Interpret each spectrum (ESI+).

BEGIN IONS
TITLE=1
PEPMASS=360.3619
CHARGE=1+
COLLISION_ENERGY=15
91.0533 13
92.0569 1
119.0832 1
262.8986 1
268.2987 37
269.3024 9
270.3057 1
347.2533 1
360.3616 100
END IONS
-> Cetalkonium, CCCCCCCCCCCCCCCC[N+](C)(C)Cc1ccccc1 or a close isomer (C25H46N, [M]+). Likely class: Benzene and substituted derivatives. (p = 0.96). It comes off at 148 s.
Possible structures for C25H46N [M]+ (probability): Cetalkonium, CCCCCCCCCCCCCCCC[N+](C)(C)Cc1ccccc1, p=0.48 | something else, p=0.52

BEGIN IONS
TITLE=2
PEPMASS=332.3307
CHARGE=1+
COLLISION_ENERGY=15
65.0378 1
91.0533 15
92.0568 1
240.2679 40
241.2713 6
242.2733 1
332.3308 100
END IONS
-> Benzyl-dimethyl-tetradecylammonium, CCCCCCCCCCCCCC[N+](C)(C)Cc1ccccc1 or a close isomer (C23H42N, [M]+). Likely class: Benzene and substituted derivatives. (p = 0.96). It comes off at 151 s.
Possible structures for C23H42N [M]+ (probability): Benzyl-dimethyl-tetradecylammonium, CCCCCCCCCCCCCC[N+](C)(C)Cc1ccccc1, p=0.48 | something else, p=0.52

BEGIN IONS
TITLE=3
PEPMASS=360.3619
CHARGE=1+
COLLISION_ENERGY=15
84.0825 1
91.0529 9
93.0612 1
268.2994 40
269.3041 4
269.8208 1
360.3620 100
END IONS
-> Fragment formulas: 268.2994 C18H38N+, 91.0529 C7H7+. Cetalkonium, CCCCCCCCCCCCCCCC[N+](C)(C)Cc1ccccc1 or a close isomer (C25H46N, [M]+). Likely class: Benzene and substituted derivatives. (p = 0.96). It comes off at 146 s.
Possible structures for C25H46N [M]+ (probability): Cetalkonium, CCCCCCCCCCCCCCCC[N+](C)(C)Cc1ccccc1, p=0.48 | something else, p=0.52

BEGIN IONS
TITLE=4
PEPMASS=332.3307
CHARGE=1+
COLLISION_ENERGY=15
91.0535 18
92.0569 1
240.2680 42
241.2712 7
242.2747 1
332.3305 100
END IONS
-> Assigned ions: 240.2680 C16H34N+, 91.0535 C7H7+. Benzyl-dimethyl-tetradecylammonium, CCCCCCCCCCCCCC[N+](C)(C)Cc1ccccc1 or a close isomer (C23H42N, [M]+). Likely class: Benzene and substituted derivatives. (p = 0.96). It comes off at 149 s.
Possible structures for C23H42N [M]+ (probability): Benzyl-dimethyl-tetradecylammonium, CCCCCCCCCCCCCC[N+](C)(C)Cc1ccccc1, p=0.48 | something else, p=0.52

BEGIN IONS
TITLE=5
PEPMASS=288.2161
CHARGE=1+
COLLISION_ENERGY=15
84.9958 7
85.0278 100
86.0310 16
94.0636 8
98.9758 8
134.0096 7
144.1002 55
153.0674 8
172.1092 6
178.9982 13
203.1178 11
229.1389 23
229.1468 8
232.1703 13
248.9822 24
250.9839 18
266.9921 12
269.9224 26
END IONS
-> Composition C15H30NO4+; not identified further. Likely class: Fatty Acyls. (p = 0.95). It comes off at 148 s.

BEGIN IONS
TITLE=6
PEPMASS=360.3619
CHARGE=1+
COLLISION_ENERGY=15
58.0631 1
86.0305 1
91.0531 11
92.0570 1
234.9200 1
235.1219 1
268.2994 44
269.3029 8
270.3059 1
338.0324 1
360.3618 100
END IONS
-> Assigned ions: 268.2994 C18H38N+, 91.0531 C7H7+. Cetalkonium, CCCCCCCCCCCCCCCC[N+](C)(C)Cc1ccccc1 or a close isomer (C25H46N, [M]+). Likely class: Benzene and substituted derivatives. (p = 0.96). It comes off at 147 s.
Possible structures for C25H46N [M]+ (probability): Cetalkonium, CCCCCCCCCCCCCCCC[N+](C)(C)Cc1ccccc1, p=0.48 | something else, p=0.52

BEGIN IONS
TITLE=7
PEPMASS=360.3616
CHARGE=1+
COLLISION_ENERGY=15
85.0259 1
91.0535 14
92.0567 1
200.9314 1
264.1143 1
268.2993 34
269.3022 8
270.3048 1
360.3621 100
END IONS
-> Peaks explained: 268.2993 C18H38N+, 91.0535 C7H7+. Cetalkonium, CCCCCCCCCCCCCCCC[N+](C)(C)Cc1ccccc1 or a close isomer (C25H46N, [M]+). Likely class: Benzene and substituted derivatives. (p = 0.96). It comes off at 150 s.
Possible structures for C25H46N [M]+ (probability): Cetalkonium, CCCCCCCCCCCCCCCC[N+](C)(C)Cc1ccccc1, p=0.48 | something else, p=0.52

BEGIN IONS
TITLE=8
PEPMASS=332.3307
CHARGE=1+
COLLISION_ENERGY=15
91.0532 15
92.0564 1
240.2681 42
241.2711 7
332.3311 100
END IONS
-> Peaks explained: 240.2681 C16H34N+, 91.0532 C7H7+. Benzyl-dimethyl-tetradecylammonium, CCCCCCCCCCCCCC[N+](C)(C)Cc1ccccc1 or a close isomer (C23H42N, [M]+). Likely class: Benzene and substituted derivatives. (p = 0.96). It comes off at 148 s.
Possible structures for C23H42N [M]+ (probability): Benzyl-dimethyl-tetradecylammonium, CCCCCCCCCCCCCC[N+](C)(C)Cc1ccccc1, p=0.48 | something else, p=0.52

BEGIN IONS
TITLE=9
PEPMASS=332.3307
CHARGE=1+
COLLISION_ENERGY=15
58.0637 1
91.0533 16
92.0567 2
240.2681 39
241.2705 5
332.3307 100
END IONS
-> Benzyl-dimethyl-tetradecylammonium, CCCCCCCCCCCCCC[N+](C)(C)Cc1ccccc1 or a close isomer (C23H42N, [M]+). Likely class: Benzene and substituted derivatives. (p = 0.96). It comes off at 150 s.
Possible structures for C23H42N [M]+ (probability): Benzyl-dimethyl-tetradecylammonium, CCCCCCCCCCCCCC[N+](C)(C)Cc1ccccc1, p=0.48 | something else, p=0.52

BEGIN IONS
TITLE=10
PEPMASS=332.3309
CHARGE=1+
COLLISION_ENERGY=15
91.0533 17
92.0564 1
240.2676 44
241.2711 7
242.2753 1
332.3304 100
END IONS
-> Benzyl-dimethyl-tetradecylammonium, CCCCCCCCCCCCCC[N+](C)(C)Cc1ccccc1 or a close isomer (C23H42N, [M]+). Likely class: Benzene and substituted derivatives. (p = 0.96). It comes off at 147 s.
Possible structures for C23H42N [M]+ (probability): Benzyl-dimethyl-tetradecylammonium, CCCCCCCCCCCCCC[N+](C)(C)Cc1ccccc1, p=0.48 | something else, p=0.52

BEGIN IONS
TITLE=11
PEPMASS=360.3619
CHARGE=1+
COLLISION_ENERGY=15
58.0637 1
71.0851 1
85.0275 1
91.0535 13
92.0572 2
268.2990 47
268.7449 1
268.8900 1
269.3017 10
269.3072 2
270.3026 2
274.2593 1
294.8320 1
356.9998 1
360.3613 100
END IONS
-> Cetalkonium, CCCCCCCCCCCCCCCC[N+](C)(C)Cc1ccccc1 or a close isomer (C25H46N, [M]+). Likely class: Benzene and substituted derivatives. (p = 0.96). It comes off at 149 s.
Possible structures for C25H46N [M]+ (probability): Cetalkonium, CCCCCCCCCCCCCCCC[N+](C)(C)Cc1ccccc1, p=0.48 | something else, p=0.52

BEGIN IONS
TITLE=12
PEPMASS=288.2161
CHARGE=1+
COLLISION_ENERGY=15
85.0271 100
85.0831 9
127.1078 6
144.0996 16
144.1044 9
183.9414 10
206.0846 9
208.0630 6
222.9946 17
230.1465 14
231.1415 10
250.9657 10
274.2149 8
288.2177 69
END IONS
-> Composition C15H30NO4+; not identified further. Likely class: Fatty Acyls. (p = 0.94). It comes off at 149 s.

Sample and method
Acquired on: Waters SYNAPT G2-S
